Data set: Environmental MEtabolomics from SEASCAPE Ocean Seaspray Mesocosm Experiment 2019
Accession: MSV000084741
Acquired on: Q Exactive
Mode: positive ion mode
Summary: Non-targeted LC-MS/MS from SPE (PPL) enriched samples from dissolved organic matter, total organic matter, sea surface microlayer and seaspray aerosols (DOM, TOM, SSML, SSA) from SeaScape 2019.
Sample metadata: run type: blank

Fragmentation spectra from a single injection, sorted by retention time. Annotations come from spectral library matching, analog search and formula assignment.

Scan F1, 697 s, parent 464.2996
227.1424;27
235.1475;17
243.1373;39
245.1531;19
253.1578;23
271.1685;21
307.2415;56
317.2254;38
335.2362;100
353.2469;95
Likely formula C26H41NO6 ([M+H]+, ion C26H42NO6+). Class: Steroids and steroid derivatives. Estimated probability 0.98.
Annotated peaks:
227.1424: C16H19O+
235.1475: C18H19+
243.1373: C16H19O2+
245.1531: C16H21O2+
253.1578: C18H21O+
271.1685: C18H23O2+
307.2415: C23H31+
317.2254: C24H29+
335.2362: C24H31O+
353.2469: C24H33O2+
Structure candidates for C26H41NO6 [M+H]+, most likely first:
14% CC(CCC(=O)NCC(=O)O)C1CCC2C3C(O)CC4CC(O)CCC4(C)C3CC(=O)C12C (in silico)
86% none of these

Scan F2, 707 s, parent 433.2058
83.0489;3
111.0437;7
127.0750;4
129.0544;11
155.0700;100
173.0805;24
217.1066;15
The ion is C20H33O10+. Class: Carboxylic acids and derivatives. Estimated probability 0.94.
Annotated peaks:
111.0437: C6H7O2+
127.0750: C7H11O2+
129.0544: C6H9O3+
155.0700: C8H11O3+
173.0805: C8H13O4+
217.1066: C10H17O5+

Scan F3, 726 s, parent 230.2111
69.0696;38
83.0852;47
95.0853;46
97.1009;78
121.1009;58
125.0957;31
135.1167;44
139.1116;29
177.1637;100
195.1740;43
Likely formula C13H27NO2 ([M+H]+, ion C13H28NO2+). Estimated probability 0.81.
Annotated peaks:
69.0696: C5H9+
83.0852: C6H11+
95.0853: C7H11+
97.1009: C7H13+
121.1009: C9H13+
125.0957: C8H13O+
135.1167: C10H15+ (C3H13NO2 lost)
177.1637: C13H21+ (2 H2O + NH3 lost)
195.1740: C13H23O+ (H2O + NH3 lost)
Structure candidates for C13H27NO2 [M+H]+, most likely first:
7% NC(=O)CCCCCCCCCCCCO (in silico)
5% 13-amino-tridecanoic acid, NCCCCCCCCCCCCC(=O)O
5% 12-aminotridecanoic acid, CC(N)CCCCCCCCCCC(=O)O
83% none of these

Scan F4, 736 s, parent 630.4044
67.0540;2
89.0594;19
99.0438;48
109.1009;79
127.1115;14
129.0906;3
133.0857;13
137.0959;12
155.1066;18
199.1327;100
Likely formula C29H56O13 ([M+NH4]+, ion C29H60NO13+). Estimated probability 0.99.
Annotated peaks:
89.0594: C4H9O2+
99.0438: C5H7O2+
109.1009: C8H13+
127.1115: C8H15O+
133.0857: C6H13O3+
137.0959: C9H13O+
155.1066: C9H15O2+
199.1327: C11H19O3+

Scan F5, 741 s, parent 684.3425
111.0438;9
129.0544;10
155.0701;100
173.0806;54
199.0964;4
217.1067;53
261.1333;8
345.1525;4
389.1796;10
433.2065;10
The ion is C30H54NO16+. Estimated probability 0.99.
Annotated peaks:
111.0438: C6H7O2+
129.0544: C6H9O3+
155.0701: C8H11O3+
173.0806: C8H13O4+
199.0964: C10H15O4+
217.1067: C10H17O5+
261.1333: C12H21O6+
389.1796: C18H29O9+
433.2065: C20H33O10+

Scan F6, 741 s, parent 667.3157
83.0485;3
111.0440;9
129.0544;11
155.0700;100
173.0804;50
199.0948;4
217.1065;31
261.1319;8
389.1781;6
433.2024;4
Likely formula C30H50O16 ([M+H]+, ion C30H51O16+). Estimated probability 0.94.
Annotated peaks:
111.0440: C6H7O2+
129.0544: C6H9O3+
155.0700: C8H11O3+
173.0804: C8H13O4+
217.1065: C10H17O5+
261.1319: C12H21O6+

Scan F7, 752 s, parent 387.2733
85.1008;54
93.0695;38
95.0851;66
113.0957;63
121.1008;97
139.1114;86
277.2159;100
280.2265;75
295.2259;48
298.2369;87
The ion is C21H39O6+. Estimated probability 0.97.
Annotated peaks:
85.1008: C6H13+
93.0695: C7H9+
95.0851: C7H11+
113.0957: C7H13O+
121.1008: C9H13+
139.1114: C9H15O+
277.2159: C18H29O2+
295.2259: C18H31O3+ (C3H8O3 lost)

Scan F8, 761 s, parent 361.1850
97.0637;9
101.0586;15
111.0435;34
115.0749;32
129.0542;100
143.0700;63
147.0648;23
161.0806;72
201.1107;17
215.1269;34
Likely formula C17H28O8 ([M+H]+, ion C17H29O8+). Estimated probability 0.96.
Annotated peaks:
97.0637: C6H9O+
101.0586: C5H9O2+
111.0435: C6H7O2+
115.0749: C6H11O2+
129.0542: C6H9O3+
143.0700: C7H11O3+
147.0648: C6H11O4+
161.0806: C7H13O4+
215.1269: C11H19O4+

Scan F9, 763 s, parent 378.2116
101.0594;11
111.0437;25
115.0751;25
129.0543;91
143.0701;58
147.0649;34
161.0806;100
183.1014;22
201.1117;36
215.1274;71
Likely formula C17H28O8 ([M+NH4]+, ion C17H32NO8+). Estimated probability 0.99.
Annotated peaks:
101.0594: C5H9O2+
111.0437: C6H7O2+
115.0751: C6H11O2+
129.0543: C6H9O3+
143.0701: C7H11O3+
147.0649: C6H11O4+
161.0806: C7H13O4+
183.1014: C10H15O3+
201.1117: C10H17O4+
215.1274: C11H19O4+
Structure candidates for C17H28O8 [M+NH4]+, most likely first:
7% COC(=O)CCCCC(=O)OCCCCOC(=O)CCCCC(=O)O (in silico)
4% O=C(O)CCCCCC(=O)OCCCCOC(=O)CCCCC(=O)O (in silico)
89% none of these

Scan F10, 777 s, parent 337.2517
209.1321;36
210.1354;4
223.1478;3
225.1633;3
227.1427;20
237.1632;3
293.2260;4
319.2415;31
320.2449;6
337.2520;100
Best ion formula, uncertain: C24H33O+. Estimated probability 0.84.
Annotated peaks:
209.1321: C16H17+
223.1478: C17H19+
225.1633: C17H21+
227.1427: C16H19O+
237.1632: C18H21+
293.2260: C22H29+ (C2H4O lost)
319.2415: C24H31+ (H2O lost)
337.2520: C24H33O+ precursor

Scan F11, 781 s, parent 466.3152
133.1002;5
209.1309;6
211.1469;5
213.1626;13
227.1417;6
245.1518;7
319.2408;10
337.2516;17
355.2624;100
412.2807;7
The ion is C26H44NO6+. Estimated probability 1.00.
Annotated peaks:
133.1002: C10H13+
211.1469: C16H19+
213.1626: C16H21+
227.1417: C16H19O+
319.2408: C24H31+
337.2516: C24H33O+
355.2624: C24H35O2+

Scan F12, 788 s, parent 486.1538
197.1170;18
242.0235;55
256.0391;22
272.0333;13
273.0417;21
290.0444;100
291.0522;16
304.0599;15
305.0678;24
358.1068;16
Best formula C28H23NO7 as [M+H]+; not identified further.
Annotated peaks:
291.0522: C17H9NO4+•
304.0599: C18H10NO4+
305.0678: C18H11NO4+•
358.1068: C22H16NO4+

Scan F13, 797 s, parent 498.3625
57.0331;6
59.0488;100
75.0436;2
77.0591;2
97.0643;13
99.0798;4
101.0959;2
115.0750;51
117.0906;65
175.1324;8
Likely formula C24H48O9 ([M+NH4]+, ion C24H52NO9+). Class: Organooxygen compounds. Estimated probability 0.88.
Annotated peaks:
57.0331: C3H5O+
59.0488: C3H7O+
97.0643: C6H9O+
115.0750: C6H11O2+
117.0906: C6H13O2+
175.1324: C9H19O3+

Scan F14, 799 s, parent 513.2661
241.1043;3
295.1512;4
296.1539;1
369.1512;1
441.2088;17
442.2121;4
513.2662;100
Likely formula C24H42O10 ([M+Na]+, ion C24H42NaO10+). Estimated probability 0.98.
Annotated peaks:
241.1043: C10H18NaO5+
295.1512: C14H24NaO5+
369.1512: C16H26NaO8+
441.2088: C20H34NaO9+ (C4H8O lost)
513.2662: C24H42NaO10+ precursor
Structure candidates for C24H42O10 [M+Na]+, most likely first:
14% O=C(CCCCC(=O)OCCCCOC(=O)CCCCC(=O)OCCCCO)OCCCCO
86% none of these

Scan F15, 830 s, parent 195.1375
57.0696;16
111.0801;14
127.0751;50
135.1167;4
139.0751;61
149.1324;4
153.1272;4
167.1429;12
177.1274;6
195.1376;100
The ion is C12H19O2+. Estimated probability 1.00.
Annotated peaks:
57.0696: C4H9+
111.0801: C7H11O+ (C5H8O lost)
127.0751: C7H11O2+ (C5H8 lost)
135.1167: C10H15+ (C2H4O2 lost)
139.0751: C8H11O2+ (C4H8 lost)
149.1324: C11H17+ (CH2O2 lost)
153.1272: C10H17O+ (C2H2O lost)
167.1429: C11H19O+ (CO lost)
177.1274: C12H17O+ (H2O lost)
195.1376: C12H19O2+ precursor

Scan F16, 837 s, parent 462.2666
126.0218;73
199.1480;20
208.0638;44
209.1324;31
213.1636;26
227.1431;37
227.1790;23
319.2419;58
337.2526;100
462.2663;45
Best ion formula, uncertain: C26H40NO4S+. Estimated probability 0.64.
Annotated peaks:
126.0218: C2H8NO3S+
199.1480: C15H19+
208.0638: C7H14NO4S+
209.1324: C16H17+
213.1636: C16H21+
227.1431: C16H19O+
227.1790: C17H23+
319.2419: C24H31+
337.2526: C24H33O+
462.2663: C26H40NO4S+ precursor

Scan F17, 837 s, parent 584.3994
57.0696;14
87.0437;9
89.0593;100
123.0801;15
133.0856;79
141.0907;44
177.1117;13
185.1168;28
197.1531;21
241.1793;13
Likely formula C28H54O11 ([M+NH4]+, ion C28H58NO11+). Estimated probability 0.96.
Annotated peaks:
57.0696: C4H9+
87.0437: C4H7O2+
89.0593: C4H9O2+
123.0801: C8H11O+
133.0856: C6H13O3+
141.0907: C8H13O2+
177.1117: C8H17O4+
185.1168: C10H17O3+
197.1531: C12H21O2+
241.1793: C14H25O3+

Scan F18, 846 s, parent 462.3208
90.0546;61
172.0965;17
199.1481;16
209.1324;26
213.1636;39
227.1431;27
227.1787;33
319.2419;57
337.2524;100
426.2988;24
The ion is C27H44NO5+. Class: Steroids and steroid derivatives. Estimated probability 1.00.
Annotated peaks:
90.0546: C3H8NO2+
172.0965: C8H14NO3+
199.1481: C15H19+
209.1324: C16H17+
213.1636: C16H21+
227.1431: C16H19O+
227.1787: C17H23+
319.2419: C24H31+
337.2524: C24H33O+
426.2988: C27H40NO3+ (2 H2O lost)

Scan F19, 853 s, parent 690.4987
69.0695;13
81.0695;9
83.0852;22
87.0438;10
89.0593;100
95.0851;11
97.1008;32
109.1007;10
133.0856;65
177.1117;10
Likely formula C33H68O13 ([M+NH4]+, ion C33H72NO13+). Estimated probability 0.95.
Annotated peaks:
69.0695: C5H9+
81.0695: C6H9+
83.0852: C6H11+
87.0438: C4H7O2+
89.0593: C4H9O2+
95.0851: C7H11+
97.1008: C7H13+
109.1007: C8H13+
133.0856: C6H13O3+
177.1117: C8H17O4+
Structure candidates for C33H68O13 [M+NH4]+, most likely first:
11% OCCCCCCCCCCCOCCOCCOCCOCCOCCOCCOCCOCCOCCOCCOCCO (in silico)
89% none of these

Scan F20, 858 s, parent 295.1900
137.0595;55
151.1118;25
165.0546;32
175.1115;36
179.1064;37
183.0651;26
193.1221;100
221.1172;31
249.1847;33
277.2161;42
The ion is C17H27O4+. Estimated probability 0.99.
Annotated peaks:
137.0595: C8H9O2+
151.1118: C10H15O+
165.0546: C9H9O3+
175.1115: C12H15O+
179.1064: C11H15O2+
183.0651: C9H11O4+
193.1221: C12H17O2+
221.1172: C13H17O3+ (C4H10O lost)
249.1847: C16H25O2+ (CH2O2 lost)

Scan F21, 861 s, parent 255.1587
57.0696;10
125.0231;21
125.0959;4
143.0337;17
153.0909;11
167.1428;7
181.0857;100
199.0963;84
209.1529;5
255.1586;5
Likely formula C14H22O4 ([M+H]+, ion C14H23O4+). Estimated probability 0.97.
Annotated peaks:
57.0696: C4H9+
125.0231: C6H5O3+
125.0959: C8H13O+
143.0337: C6H7O4+
153.0909: C9H13O2+
167.1428: C11H19O+ (C3H4O3 lost)
181.0857: C10H13O3+ (C4H10O lost)
199.0963: C10H15O4+ (C4H8 lost)
209.1529: C13H21O2+ (CH2O2 lost)
255.1586: C14H23O4+ precursor
Structure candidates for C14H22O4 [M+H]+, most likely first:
6% dibutyl hex-3-ynedioate, CCCCOC(=O)CC#CCC(=O)OCCCC
5% dibutyl 2,3-dimethylidenebutanedioate, C=C(C(=C)C(=O)OCCCC)C(=O)OCCCC
89% none of these

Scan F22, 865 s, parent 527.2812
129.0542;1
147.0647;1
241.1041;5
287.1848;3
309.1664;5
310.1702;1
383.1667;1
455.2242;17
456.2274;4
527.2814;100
Likely formula C25H44O10 ([M+Na]+, ion C25H44NaO10+). Estimated probability 0.94.
Annotated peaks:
129.0542: C6H9O3+
147.0647: C6H11O4+
241.1041: C10H18NaO5+
287.1848: C15H27O5+
309.1664: C15H26NaO5+
383.1667: C17H28NaO8+
455.2242: C21H36NaO9+ (C4H8O lost)
527.2814: C25H44NaO10+ precursor
Structure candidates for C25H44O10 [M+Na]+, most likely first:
9% CCC(O)COC(=O)CCCCC(=O)OCC(C)(C)COC(=O)CCCCC(=O)OCC(O)CC (in silico)
3% CC(C)(COC(=O)CCCCC(=O)OCCCCO)COC(=O)CCCCC(=O)OCCCCO (in silico)
88% none of these

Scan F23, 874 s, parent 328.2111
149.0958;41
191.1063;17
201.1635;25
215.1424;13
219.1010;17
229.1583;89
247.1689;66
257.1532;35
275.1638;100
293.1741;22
The ion is C17H30NO5+. Estimated probability 1.00.
Annotated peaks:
149.0958: C10H13O+
201.1635: C15H21+
215.1424: C15H19O+
229.1583: C16H21O+ (CH9NO4 lost)
247.1689: C16H23O2+ (CH7NO3 lost)
257.1532: C17H21O2+ (H9NO3 lost)
275.1638: C17H23O3+ (2 H2O + NH3 lost)
293.1741: C17H25O4+ (H2O + NH3 lost)

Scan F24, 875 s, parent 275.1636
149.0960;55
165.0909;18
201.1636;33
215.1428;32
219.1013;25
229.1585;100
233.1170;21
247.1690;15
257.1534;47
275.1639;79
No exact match. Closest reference: Terrecyclic Acid, C=C1C(=O)CC2C3CCC(C(=O)O)C12CC3(C)C ([M+H]+ 249.1485), shifted by +26.0157 (+C2H2). Formula C17H22O3, [M+H]+. Suggests C2H2 more (two carbons and a double bond). The link is tentative. May be an in-source fragment of F23.
Annotated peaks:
149.0960: C10H13O+
165.0909: C10H13O2+
201.1636: C15H21+ (C2H2O3 lost)
215.1428: C15H19O+ (C2H4O2 lost)
219.1013: C13H15O3+ (C4H8 lost)
229.1585: C16H21O+ (CH2O2 lost)
247.1690: C16H23O2+ (CO lost)
257.1534: C17H21O2+ (H2O lost)
275.1639: C17H23O3+ precursor

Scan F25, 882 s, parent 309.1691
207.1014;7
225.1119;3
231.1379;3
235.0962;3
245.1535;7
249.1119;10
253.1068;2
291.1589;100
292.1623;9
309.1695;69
Likely formula C17H24O5 ([M+H]+, ion C17H25O5+). Estimated probability 0.97.
Annotated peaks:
207.1014: C12H15O3+
245.1535: C16H21O2+ (CH2O2 + H2O lost)
249.1119: C14H17O4+ (C3H8O lost)
291.1589: C17H23O4+ (H2O lost)
309.1695: C17H25O5+ precursor

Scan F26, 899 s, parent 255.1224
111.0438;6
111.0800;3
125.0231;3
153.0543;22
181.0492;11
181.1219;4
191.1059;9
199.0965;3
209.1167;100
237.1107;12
Likely formula C13H18O5 ([M+H]+, ion C13H19O5+). Estimated probability 0.94.
Annotated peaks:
111.0438: C6H7O2+
153.0543: C8H9O3+
181.0492: C9H9O4+ (C4H10O lost)
191.1059: C12H15O2+ (CH2O2 + H2O lost)
209.1167: C12H17O3+ (CH2O2 lost)
237.1107: C13H17O4+ (H2O lost)
Structure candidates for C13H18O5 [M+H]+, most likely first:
26% CC(=O)C(CC(=O)O)C1=C(O)CC(C)(C)CC1=O
22% CC1(C)CC(=O)C(=C(O)CCCC(=O)O)C(=O)C1
9% CC1(C)CC2(C)CC(=O)C1C(C(=O)O)C2C(=O)O
43% none of these

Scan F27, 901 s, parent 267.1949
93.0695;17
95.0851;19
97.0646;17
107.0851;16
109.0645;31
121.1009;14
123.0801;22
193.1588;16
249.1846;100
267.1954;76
Likely formula C16H26O3 ([M+H]+, ion C16H27O3+). Estimated probability 0.80.
Annotated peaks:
93.0695: C7H9+
95.0851: C7H11+
97.0646: C6H9O+
107.0851: C8H11+
109.0645: C7H9O+
121.1009: C9H13+
123.0801: C8H11O+
193.1588: C13H21O+ (C3H6O2 lost)
249.1846: C16H25O2+ (H2O lost)
267.1954: C16H27O3+ precursor
Structure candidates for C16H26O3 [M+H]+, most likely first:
24% 9-(5-propylfuran-2-yl)nonanoic acid, CCCc1ccc(CCCCCCCCC(=O)O)o1
13% 5-Butyl-2-furanoctanoic acid, CCCCc1ccc(CCCCCCCC(=O)O)o1
63% none of these

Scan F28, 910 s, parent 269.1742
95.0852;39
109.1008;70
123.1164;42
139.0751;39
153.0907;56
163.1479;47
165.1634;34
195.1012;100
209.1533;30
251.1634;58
The ion is C15H25O4+. Estimated probability 1.00.
Annotated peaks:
95.0852: C7H11+
109.1008: C8H13+
123.1164: C9H15+
139.0751: C8H11O2+
153.0907: C9H13O2+
163.1479: C12H19+
165.1634: C12H21+
195.1012: C11H15O3+ (C4H10O lost)
209.1533: C13H21O2+ (C2H4O2 lost)
251.1634: C15H23O3+ (H2O lost)

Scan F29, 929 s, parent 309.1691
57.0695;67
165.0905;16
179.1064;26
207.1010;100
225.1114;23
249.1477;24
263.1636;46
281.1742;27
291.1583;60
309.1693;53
The ion is C17H25O5+. Estimated probability 1.00.
Annotated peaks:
57.0695: C4H9+
165.0905: C10H13O2+
179.1064: C11H15O2+
207.1010: C12H15O3+
225.1114: C12H17O4+ (C5H8O lost)
249.1477: C15H21O3+ (C2H4O2 lost)
263.1636: C16H23O3+ (CH2O2 lost)
281.1742: C16H25O4+ (CO lost)
291.1583: C17H23O4+ (H2O lost)
309.1693: C17H25O5+ precursor

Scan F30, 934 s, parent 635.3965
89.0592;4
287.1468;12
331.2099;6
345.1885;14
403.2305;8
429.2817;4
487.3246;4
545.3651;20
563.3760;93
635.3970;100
Likely formula C30H60O12 ([M+Na]+, ion C30H60NaO12+). Estimated probability 0.93.
Annotated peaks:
89.0592: C4H9O2+
287.1468: C12H24NaO6+
331.2099: C17H31O6+
345.1885: C15H30NaO7+
403.2305: C18H36NaO8+
429.2817: C21H42NaO7+
545.3651: C27H54NaO9+ (C3H6O3 lost)
563.3760: C27H56NaO10+ (C3H4O2 lost)
635.3970: C30H60NaO12+ precursor
Structure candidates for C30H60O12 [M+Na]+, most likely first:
7% CC(O)COC(C)COC(C)COC(C)COC(C)COC(C)COC(C)COC(C)COC(C)COCCC(=O)O
3% CC(O)COC(C)COC(C)COC(C)COC(C)COC(C)COC(C)COC(C)COC(C)COC(C)C(=O)O (in silico)
90% none of these

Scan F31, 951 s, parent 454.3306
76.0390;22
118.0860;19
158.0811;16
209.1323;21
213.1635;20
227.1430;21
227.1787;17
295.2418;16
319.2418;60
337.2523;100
Best ion formula, uncertain: C29H44NO3+. Class: Steroids and steroid derivatives. Estimated probability 0.86.
Annotated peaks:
76.0390: C2H6NO2+
118.0860: C5H12NO2+
158.0811: C7H12NO3+
209.1323: C16H17+
213.1635: C16H21+
227.1430: C16H19O+
227.1787: C17H23+
295.2418: C22H31+
319.2418: C24H31+
337.2523: C24H33O+

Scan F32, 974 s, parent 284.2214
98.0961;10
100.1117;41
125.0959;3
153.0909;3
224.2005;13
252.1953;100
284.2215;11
Likely formula C16H29NO3 ([M+H]+, ion C16H30NO3+). Estimated probability 0.98.
Annotated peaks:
98.0961: C6H12N+
100.1117: C6H14N+
224.2005: C14H26NO+ (C2H4O2 lost)
252.1953: C15H26NO2+ (CH4O lost)
284.2215: C16H30NO3+ precursor
Structure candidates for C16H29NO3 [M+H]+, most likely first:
34% methyl 9-(azepan-1-yl)-9-oxononanoate, COC(=O)CCCCCCCC(=O)N1CCCCCC1
66% none of these

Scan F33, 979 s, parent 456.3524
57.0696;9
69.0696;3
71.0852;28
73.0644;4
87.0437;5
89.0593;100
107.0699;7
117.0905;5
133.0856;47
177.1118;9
Likely formula C22H46O8 ([M+NH4]+, ion C22H50NO8+). Class: Organooxygen compounds. Estimated probability 0.98.
Annotated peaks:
57.0696: C4H9+
71.0852: C5H11+
73.0644: C4H9O+
87.0437: C4H7O2+
89.0593: C4H9O2+
107.0699: C4H11O3+
117.0905: C6H13O2+
133.0856: C6H13O3+
177.1118: C8H17O4+
Structure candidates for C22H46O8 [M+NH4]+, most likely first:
47% CCCCCCCCOCCOCCOCCOCCOCCOCCOCCO
9% CCCCC(CC)COCCOCCOCCOCCOCCOCCOCCO
44% none of these

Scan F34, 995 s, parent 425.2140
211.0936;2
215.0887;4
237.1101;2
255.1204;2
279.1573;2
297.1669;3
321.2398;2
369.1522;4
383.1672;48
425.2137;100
Likely formula C20H34O8 ([M+Na]+, ion C20H34NaO8+). Estimated probability 1.00.
Annotated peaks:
211.0936: C9H16NaO4+
215.0887: C8H16NaO5+
237.1101: C11H18NaO4+
255.1204: C11H20NaO5+
297.1669: C14H26NaO5+
369.1522: C16H26NaO8+ (C4H8 lost)
383.1672: C17H28NaO8+ (C3H6 lost)
425.2137: C20H34NaO8+ precursor

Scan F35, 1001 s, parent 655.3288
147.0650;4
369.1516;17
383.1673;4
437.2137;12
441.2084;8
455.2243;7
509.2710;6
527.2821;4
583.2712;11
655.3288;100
Likely formula C31H52O13 ([M+Na]+, ion C31H52NaO13+). Estimated probability 0.93.
Annotated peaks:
147.0650: C6H11O4+
369.1516: C16H26NaO8+
383.1673: C17H28NaO8+
437.2137: C21H34NaO8+
441.2084: C20H34NaO9+
455.2243: C21H36NaO9+
509.2710: C25H42NaO9+
527.2821: C25H44NaO10+
583.2712: C27H44NaO12+ (C4H8O lost)
655.3288: C31H52NaO13+ precursor

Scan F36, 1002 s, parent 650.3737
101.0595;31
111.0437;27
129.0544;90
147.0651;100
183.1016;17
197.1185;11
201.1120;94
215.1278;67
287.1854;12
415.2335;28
Likely formula C31H52O13 ([M+NH4]+, ion C31H56NO13+). Estimated probability 0.97.
Annotated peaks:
101.0595: C5H9O2+
111.0437: C6H7O2+
129.0544: C6H9O3+
147.0651: C6H11O4+
183.1016: C10H15O3+
201.1120: C10H17O4+
215.1278: C11H19O4+
287.1854: C15H27O5+

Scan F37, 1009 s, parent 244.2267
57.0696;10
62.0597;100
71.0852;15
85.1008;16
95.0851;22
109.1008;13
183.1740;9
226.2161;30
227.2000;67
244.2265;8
Neutral formula C14H29NO2 ([M+H]+); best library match N-lauroylethanolamine, SMILES CCCCCCCCCCCC(=O)NCCO. Chain isomers are possible.
Annotated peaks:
57.0696: C4H9+
62.0597: C2H8NO+
71.0852: C5H11+
85.1008: C6H13+
95.0851: C7H11+
109.1008: C8H13+
183.1740: C12H23O+ (C2H7NO lost)
226.2161: C14H28NO+ (H2O lost)
227.2000: C14H27O2+ (NH3 lost)
244.2265: C14H30NO2+ precursor

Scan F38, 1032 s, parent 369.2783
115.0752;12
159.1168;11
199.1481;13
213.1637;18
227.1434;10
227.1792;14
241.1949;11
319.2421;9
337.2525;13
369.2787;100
The ion is C25H37O2+. Estimated probability 1.00.
Annotated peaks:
115.0752: C6H11O2+
159.1168: C12H15+
199.1481: C15H19+
213.1637: C16H21+
227.1434: C16H19O+
227.1792: C17H23+
241.1949: C18H25+
319.2421: C24H31+ (CH6O2 lost)
337.2525: C24H33O+ (CH4O lost)
369.2787: C25H37O2+ precursor
